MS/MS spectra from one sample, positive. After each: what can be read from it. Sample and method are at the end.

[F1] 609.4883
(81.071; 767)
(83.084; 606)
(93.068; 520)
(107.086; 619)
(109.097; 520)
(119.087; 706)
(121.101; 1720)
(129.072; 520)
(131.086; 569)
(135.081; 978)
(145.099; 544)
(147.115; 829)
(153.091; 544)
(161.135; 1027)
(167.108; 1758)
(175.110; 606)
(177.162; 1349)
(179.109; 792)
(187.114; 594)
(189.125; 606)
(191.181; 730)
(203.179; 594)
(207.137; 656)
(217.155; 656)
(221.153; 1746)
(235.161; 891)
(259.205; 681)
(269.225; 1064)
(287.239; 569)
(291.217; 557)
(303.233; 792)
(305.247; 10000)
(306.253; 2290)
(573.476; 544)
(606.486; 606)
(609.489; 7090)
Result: Ion formula C40H65O4+; adduct and structure open. Elutes at 9.5 min.
Assigned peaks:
  m/z 107.086 C8H11+
  m/z 121.101 C9H13+
  m/z 131.086 C10H11+
  m/z 135.081 C9H11O+
  m/z 153.091 C9H13O2+
  m/z 191.181 C14H23+
  m/z 203.179 C15H23+
  m/z 207.137 C13H19O2+
  m/z 259.205 C18H27O+
  m/z 303.233 C20H31O2+
  m/z 305.247 C20H33O2+
  m/z 609.489 C40H65O4+ (precursor)

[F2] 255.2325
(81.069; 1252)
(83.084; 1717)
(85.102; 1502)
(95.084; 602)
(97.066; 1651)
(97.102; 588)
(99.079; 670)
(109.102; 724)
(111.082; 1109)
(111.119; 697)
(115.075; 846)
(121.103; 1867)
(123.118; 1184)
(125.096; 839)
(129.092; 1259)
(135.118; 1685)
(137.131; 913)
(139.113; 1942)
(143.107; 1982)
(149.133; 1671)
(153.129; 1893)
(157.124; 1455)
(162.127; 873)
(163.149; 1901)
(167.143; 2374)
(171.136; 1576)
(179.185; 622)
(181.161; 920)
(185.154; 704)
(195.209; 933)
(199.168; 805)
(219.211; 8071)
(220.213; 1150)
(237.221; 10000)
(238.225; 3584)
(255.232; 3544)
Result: Ion formula C16H31O2+; adduct and structure open. Elutes at 9.2 min.
Assigned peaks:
  m/z 81.069 C6H9+
  m/z 85.102 C6H13+
  m/z 97.066 C6H9O+
  m/z 97.102 C7H13+
  m/z 115.075 C6H11O2+
  m/z 123.118 C9H15+
  m/z 125.096 C8H13O+
  m/z 129.092 C7H13O2+
  m/z 135.118 C10H15+
  m/z 143.107 C8H15O2+
  m/z 167.143 C11H19O+ (loss of C5H12O)
  m/z 185.154 C11H21O2+ (loss of C5H10)
  m/z 219.211 C16H27+ (loss of 2 H2O)
  m/z 237.221 C16H29O+ (loss of H2O)
  m/z 255.232 C16H31O2+ (precursor)

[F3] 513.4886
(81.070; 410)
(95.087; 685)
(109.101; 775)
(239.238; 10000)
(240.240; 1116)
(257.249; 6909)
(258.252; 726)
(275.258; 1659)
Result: Ion formula C32H65O4+; adduct and structure open. Likely class: Fatty Acyls. Elutes at 10.0 min.
Assigned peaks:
  m/z 81.070 C6H9+
  m/z 109.101 C8H13+
  m/z 239.238 C16H31O+
  m/z 275.258 C16H35O3+

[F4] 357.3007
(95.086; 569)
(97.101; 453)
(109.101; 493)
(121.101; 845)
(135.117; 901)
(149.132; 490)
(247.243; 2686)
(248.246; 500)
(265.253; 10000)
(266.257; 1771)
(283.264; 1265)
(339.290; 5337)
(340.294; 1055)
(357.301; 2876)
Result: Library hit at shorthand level: MG 18:1 | C21H40O4 | [M+H]+. Belongs to monoacylglycerol. Elutes at 9.5 min.
Assigned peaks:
  m/z 95.086 C7H11+
  m/z 97.101 C7H13+
  m/z 109.101 C8H13+
  m/z 121.101 C9H13+
  m/z 135.117 C10H15+
  m/z 149.132 C11H17+
  m/z 247.243 C18H31+
  m/z 265.253 C18H33O+ (loss of C3H8O3)
  m/z 283.264 C18H35O2+ (loss of C3H6O2)
  m/z 339.290 C21H39O3+ (loss of H2O)
  m/z 357.301 C21H41O4+ (precursor)

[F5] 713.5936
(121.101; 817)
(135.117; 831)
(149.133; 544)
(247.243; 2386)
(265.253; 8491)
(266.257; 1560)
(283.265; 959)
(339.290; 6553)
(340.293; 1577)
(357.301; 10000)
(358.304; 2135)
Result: Ion formula C42H81O8+; adduct and structure open. Likely class: Glycerolipids. Elutes at 9.5 min.
Assigned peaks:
  m/z 121.101 C9H13+
  m/z 135.117 C10H15+
  m/z 149.133 C11H17+
  m/z 247.243 C18H31+
  m/z 265.253 C18H33O+
  m/z 283.265 C18H35O2+
  m/z 339.290 C21H39O3+
  m/z 357.301 C21H41O4+

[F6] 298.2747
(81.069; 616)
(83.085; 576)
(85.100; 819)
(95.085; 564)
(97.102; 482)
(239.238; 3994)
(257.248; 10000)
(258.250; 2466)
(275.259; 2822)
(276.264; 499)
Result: Ion formula C18H36NO2+; adduct and structure open. Elutes at 10.0 min.
Assigned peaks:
  m/z 95.085 C7H11+
  m/z 97.102 C7H13+
  m/z 239.238 C16H31O+ (loss of C2H5NO)
  m/z 257.248 C16H33O2+ (loss of C2H3N)

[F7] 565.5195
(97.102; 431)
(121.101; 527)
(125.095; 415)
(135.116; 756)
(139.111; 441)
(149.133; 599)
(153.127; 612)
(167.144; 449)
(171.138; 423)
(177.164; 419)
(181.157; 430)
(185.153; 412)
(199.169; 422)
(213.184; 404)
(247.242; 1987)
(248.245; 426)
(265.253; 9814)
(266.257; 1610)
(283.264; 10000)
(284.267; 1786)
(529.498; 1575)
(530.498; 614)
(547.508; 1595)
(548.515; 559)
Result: Ion formula C36H69O4+; adduct and structure open. Likely class: Fatty Acyls. Elutes at 10.2 min.
Assigned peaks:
  m/z 97.102 C7H13+
  m/z 121.101 C9H13+
  m/z 135.116 C10H15+
  m/z 139.111 C9H15O+
  m/z 149.133 C11H17+
  m/z 153.127 C10H17O+
  m/z 167.144 C11H19O+
  m/z 171.138 C10H19O2+
  m/z 177.164 C13H21+
  m/z 199.169 C12H23O2+
  m/z 213.184 C13H25O2+
  m/z 247.242 C18H31+
  m/z 265.253 C18H33O+
  m/z 283.264 C18H35O2+
  m/z 529.498 C36H65O2+ (loss of 2 H2O)
  m/z 547.508 C36H67O3+ (loss of H2O)

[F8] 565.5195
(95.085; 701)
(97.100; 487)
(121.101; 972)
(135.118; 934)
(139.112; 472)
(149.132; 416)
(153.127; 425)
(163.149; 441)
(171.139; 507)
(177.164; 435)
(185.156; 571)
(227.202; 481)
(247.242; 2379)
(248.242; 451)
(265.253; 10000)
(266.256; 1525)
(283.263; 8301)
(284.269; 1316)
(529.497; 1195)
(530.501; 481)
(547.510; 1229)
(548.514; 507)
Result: Ion formula C36H69O4+; adduct and structure open. Likely class: Fatty Acyls. Elutes at 10.2 min.
Assigned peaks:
  m/z 95.085 C7H11+
  m/z 97.100 C7H13+
  m/z 121.101 C9H13+
  m/z 135.118 C10H15+
  m/z 139.112 C9H15O+
  m/z 149.132 C11H17+
  m/z 163.149 C12H19+
  m/z 171.139 C10H19O2+
  m/z 177.164 C13H21+
  m/z 247.242 C18H31+
  m/z 265.253 C18H33O+
  m/z 283.263 C18H35O2+
  m/z 529.497 C36H65O2+ (loss of 2 H2O)
  m/z 547.510 C36H67O3+ (loss of H2O)

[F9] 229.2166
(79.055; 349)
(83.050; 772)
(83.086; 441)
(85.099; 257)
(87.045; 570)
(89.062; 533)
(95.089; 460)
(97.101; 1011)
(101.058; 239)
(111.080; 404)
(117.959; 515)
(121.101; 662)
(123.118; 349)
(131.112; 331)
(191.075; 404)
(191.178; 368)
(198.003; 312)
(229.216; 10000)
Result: Ion formula C14H29O2+; adduct and structure open. Elutes at 8.9 min.
Assigned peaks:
  m/z 79.055 C6H7+
  m/z 83.050 C5H7O+
  m/z 83.086 C6H11+
  m/z 87.045 C4H7O2+
  m/z 97.101 C7H13+
  m/z 111.080 C7H11O+
  m/z 121.101 C9H13+
  m/z 229.216 C14H29O2+ (precursor)

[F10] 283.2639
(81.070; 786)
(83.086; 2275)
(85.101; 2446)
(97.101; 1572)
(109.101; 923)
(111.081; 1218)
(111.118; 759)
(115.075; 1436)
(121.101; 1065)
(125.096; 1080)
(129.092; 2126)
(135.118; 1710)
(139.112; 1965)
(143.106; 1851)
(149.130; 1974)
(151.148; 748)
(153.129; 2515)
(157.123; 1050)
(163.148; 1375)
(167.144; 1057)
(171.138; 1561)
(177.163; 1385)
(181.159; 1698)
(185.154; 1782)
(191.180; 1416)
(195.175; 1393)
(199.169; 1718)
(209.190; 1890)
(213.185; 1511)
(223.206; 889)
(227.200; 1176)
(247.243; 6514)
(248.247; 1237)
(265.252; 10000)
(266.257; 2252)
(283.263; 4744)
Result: Ion formula C18H35O2+; adduct and structure open. Elutes at 10.2 min.
Assigned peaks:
  m/z 81.070 C6H9+
  m/z 83.086 C6H11+
  m/z 85.101 C6H13+
  m/z 97.101 C7H13+
  m/z 109.101 C8H13+
  m/z 111.081 C7H11O+
  m/z 111.118 C8H15+
  m/z 115.075 C6H11O2+
  m/z 121.101 C9H13+
  m/z 125.096 C8H13O+
  m/z 129.092 C7H13O2+
  m/z 139.112 C9H15O+
  m/z 143.106 C8H15O2+
  m/z 151.148 C11H19+
  m/z 157.123 C9H17O2+
  m/z 171.138 C10H19O2+
  m/z 181.159 C12H21O+
  m/z 185.154 C11H21O2+ (loss of C7H14)
  m/z 195.175 C13H23O+ (loss of C5H12O)
  m/z 199.169 C12H23O2+ (loss of C6H12)
  m/z 209.190 C14H25O+ (loss of C4H10O)
  m/z 213.185 C13H25O2+ (loss of C5H10)
  m/z 223.206 C15H27O+ (loss of C3H8O)
  m/z 227.200 C14H27O2+ (loss of C4H8)
  m/z 247.243 C18H31+ (loss of 2 H2O)
  m/z 265.252 C18H33O+ (loss of H2O)
  m/z 283.263 C18H35O2+ (precursor)

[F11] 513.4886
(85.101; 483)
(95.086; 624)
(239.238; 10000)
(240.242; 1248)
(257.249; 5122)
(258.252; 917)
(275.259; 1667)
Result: Ion formula C32H65O4+; adduct and structure open. Likely class: Fatty Acyls. Elutes at 10.0 min.
Assigned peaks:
  m/z 85.101 C6H13+
  m/z 95.086 C7H11+
  m/z 239.238 C16H31O+
  m/z 257.249 C16H33O2+
  m/z 275.259 C16H35O3+

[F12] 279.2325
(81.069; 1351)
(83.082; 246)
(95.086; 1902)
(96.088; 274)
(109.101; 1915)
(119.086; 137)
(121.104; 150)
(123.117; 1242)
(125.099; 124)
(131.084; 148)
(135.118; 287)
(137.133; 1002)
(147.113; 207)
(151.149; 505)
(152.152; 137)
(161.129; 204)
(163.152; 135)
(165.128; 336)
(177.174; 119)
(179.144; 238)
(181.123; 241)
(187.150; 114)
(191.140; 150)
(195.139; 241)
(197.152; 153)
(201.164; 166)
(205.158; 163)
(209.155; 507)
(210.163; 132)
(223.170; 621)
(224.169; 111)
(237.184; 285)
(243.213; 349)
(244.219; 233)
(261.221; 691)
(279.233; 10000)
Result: Ion formula C18H31O2+; adduct and structure open. Likely class: Fatty Acyls. Elutes at 8.9 min.
Assigned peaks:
  m/z 81.069 C6H9+
  m/z 95.086 C7H11+
  m/z 109.101 C8H13+
  m/z 119.086 C9H11+
  m/z 123.117 C9H15+
  m/z 135.118 C10H15+
  m/z 137.133 C10H17+
  m/z 151.149 C11H19+
  m/z 165.128 C11H17O+
  m/z 179.144 C12H19O+
  m/z 181.123 C11H17O2+ (loss of C7H14)
  m/z 195.139 C12H19O2+ (loss of C6H12)
  m/z 201.164 C15H21+ (loss of C3H10O2)
  m/z 205.158 C14H21O+ (loss of C4H10O)
  m/z 209.155 C13H21O2+ (loss of C5H10)
  m/z 223.170 C14H23O2+ (loss of C4H8)
  m/z 237.184 C15H25O2+ (loss of C3H6)
  m/z 244.219 C18H28+•
  m/z 261.221 C18H29O+ (loss of H2O)
  m/z 279.233 C18H31O2+ (precursor)

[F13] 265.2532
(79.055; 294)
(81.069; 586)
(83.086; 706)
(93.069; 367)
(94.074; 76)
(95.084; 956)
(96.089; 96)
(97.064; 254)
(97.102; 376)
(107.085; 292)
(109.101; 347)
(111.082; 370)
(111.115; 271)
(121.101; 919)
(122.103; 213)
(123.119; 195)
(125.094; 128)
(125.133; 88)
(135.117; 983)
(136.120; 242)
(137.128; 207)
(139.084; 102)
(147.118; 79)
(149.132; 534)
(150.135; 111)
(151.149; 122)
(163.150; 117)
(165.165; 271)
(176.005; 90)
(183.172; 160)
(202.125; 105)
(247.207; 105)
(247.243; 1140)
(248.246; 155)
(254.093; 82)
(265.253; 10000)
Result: Ion formula C18H33O+; adduct and structure open. Likely class: Fatty Acyls. Elutes at 9.6 min.
Assigned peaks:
  m/z 79.055 C6H7+
  m/z 81.069 C6H9+
  m/z 83.086 C6H11+
  m/z 93.069 C7H9+
  m/z 97.102 C7H13+
  m/z 107.085 C8H11+
  m/z 109.101 C8H13+
  m/z 121.101 C9H13+
  m/z 125.133 C9H17+
  m/z 135.117 C10H15+
  m/z 149.132 C11H17+
  m/z 151.149 C11H19+
  m/z 247.243 C18H31+ (loss of H2O)
  m/z 265.253 C18H33O+ (precursor)

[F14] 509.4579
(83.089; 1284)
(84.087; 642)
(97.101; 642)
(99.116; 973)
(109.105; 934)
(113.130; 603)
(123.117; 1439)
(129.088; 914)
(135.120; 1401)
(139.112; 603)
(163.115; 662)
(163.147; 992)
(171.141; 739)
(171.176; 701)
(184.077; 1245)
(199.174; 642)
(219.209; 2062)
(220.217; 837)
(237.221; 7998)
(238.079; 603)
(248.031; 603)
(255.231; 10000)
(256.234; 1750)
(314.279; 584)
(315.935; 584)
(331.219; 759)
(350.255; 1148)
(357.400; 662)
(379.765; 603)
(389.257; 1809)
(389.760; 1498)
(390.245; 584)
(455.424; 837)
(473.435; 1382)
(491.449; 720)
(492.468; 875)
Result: Ion formula C32H61O4+; adduct and structure open. Elutes at 9.2 min.
Assigned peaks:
  m/z 97.101 C7H13+
  m/z 99.116 C7H15+
  m/z 123.117 C9H15+
  m/z 139.112 C9H15O+
  m/z 237.221 C16H29O+
  m/z 255.231 C16H31O2+
  m/z 455.424 C32H55O+ (loss of 3 H2O)
  m/z 473.435 C32H57O2+ (loss of 2 H2O)

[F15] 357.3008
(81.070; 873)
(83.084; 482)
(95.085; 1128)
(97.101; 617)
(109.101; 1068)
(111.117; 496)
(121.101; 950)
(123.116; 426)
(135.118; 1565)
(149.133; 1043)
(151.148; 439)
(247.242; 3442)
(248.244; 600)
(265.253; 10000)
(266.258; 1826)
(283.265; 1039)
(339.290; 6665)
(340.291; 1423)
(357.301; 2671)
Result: MG 18:1, C21H40O4, [M+H]+ (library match). Compound class: monoacylglycerol. Elutes at 9.4 min.
Assigned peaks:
  m/z 81.070 C6H9+
  m/z 95.085 C7H11+
  m/z 97.101 C7H13+
  m/z 109.101 C8H13+
  m/z 111.117 C8H15+
  m/z 121.101 C9H13+
  m/z 123.116 C9H15+
  m/z 135.118 C10H15+
  m/z 149.133 C11H17+
  m/z 151.148 C11H19+
  m/z 247.242 C18H31+
  m/z 265.253 C18H33O+ (loss of C3H8O3)
  m/z 339.290 C21H39O3+ (loss of H2O)
  m/z 357.301 C21H41O4+ (precursor)

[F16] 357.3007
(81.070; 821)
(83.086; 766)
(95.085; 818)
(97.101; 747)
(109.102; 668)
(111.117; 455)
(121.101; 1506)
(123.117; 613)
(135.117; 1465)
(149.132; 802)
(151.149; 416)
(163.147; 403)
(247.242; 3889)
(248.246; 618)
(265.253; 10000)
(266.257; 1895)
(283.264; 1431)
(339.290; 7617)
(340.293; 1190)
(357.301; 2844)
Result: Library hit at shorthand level: MG 18:1 | C21H40O4 | [M+H]+. Class: monoacylglycerol. Elutes at 9.4 min.
Assigned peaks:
  m/z 81.070 C6H9+
  m/z 83.086 C6H11+
  m/z 95.085 C7H11+
  m/z 97.101 C7H13+
  m/z 109.102 C8H13+
  m/z 111.117 C8H15+
  m/z 121.101 C9H13+
  m/z 123.117 C9H15+
  m/z 135.117 C10H15+
  m/z 149.132 C11H17+
  m/z 151.149 C11H19+
  m/z 247.242 C18H31+
  m/z 265.253 C18H33O+ (loss of C3H8O3)
  m/z 283.264 C18H35O2+ (loss of C3H6O2)
  m/z 339.290 C21H39O3+ (loss of H2O)
  m/z 357.301 C21H41O4+ (precursor)

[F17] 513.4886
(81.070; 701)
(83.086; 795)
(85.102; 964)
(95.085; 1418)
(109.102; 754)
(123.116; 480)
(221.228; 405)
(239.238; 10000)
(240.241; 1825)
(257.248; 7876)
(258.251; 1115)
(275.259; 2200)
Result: Ion formula C32H65O4+; adduct and structure open. Likely class: Fatty Acyls. Elutes at 10.0 min.
Assigned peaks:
  m/z 81.070 C6H9+
  m/z 83.086 C6H11+
  m/z 95.085 C7H11+
  m/z 109.102 C8H13+
  m/z 239.238 C16H31O+
  m/z 257.248 C16H33O2+
  m/z 275.259 C16H35O3+

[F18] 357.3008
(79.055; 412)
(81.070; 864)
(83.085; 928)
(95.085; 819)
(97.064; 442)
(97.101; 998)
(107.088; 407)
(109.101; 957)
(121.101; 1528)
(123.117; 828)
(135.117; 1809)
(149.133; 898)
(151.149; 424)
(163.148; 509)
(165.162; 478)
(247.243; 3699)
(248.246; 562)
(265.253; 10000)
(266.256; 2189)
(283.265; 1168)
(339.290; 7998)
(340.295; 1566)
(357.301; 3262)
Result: C21H40O4, seen as [M+H]+: MG 18:1. (monoacylglycerol). Elutes at 9.4 min.
Assigned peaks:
  m/z 79.055 C6H7+
  m/z 81.070 C6H9+
  m/z 83.085 C6H11+
  m/z 95.085 C7H11+
  m/z 97.064 C6H9O+
  m/z 97.101 C7H13+
  m/z 109.101 C8H13+
  m/z 121.101 C9H13+
  m/z 123.117 C9H15+
  m/z 135.117 C10H15+
  m/z 149.133 C11H17+
  m/z 163.148 C12H19+
  m/z 247.243 C18H31+
  m/z 265.253 C18H33O+ (loss of C3H8O3)
  m/z 339.290 C21H39O3+ (loss of H2O)
  m/z 357.301 C21H41O4+ (precursor)

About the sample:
Organism or sample type: Mus musculus
Instrument: Bruker impact HD (Q-TOF)
Material: maternal small intestine
Time: embryonic day 17.5
Project: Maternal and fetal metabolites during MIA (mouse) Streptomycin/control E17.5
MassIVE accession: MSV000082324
